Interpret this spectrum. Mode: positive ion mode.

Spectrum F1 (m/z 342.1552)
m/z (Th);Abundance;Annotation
325.1302;5;
324.2549;7;
307.1187;6;C16H19O6+ loss of H2O + NH3
289.1075;3;
267.1443;3;
261.1125;4;
161.0812;5;C7H13O4+
117.0547;100;C5H9O3+
113.0598;26;C6H9O2+
103.0754;7;C5H11O2+
103.0391;28;C4H7O3+
89.0598;5;C4H9O2+
87.0442;5;C4H7O2+
Interpretation: C16H24NO7+; most likely C16H20O7 as [M+NH4]+. No structure assigned. Confidence 0.90. Eluted at 218 s.

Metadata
Source given for the study: Ocean Environmental Samples
Acquired on: Q Exactive
Sample metadata: method: Q Exactive
Study: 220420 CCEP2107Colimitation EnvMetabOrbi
Keywords: Ocean
MassIVE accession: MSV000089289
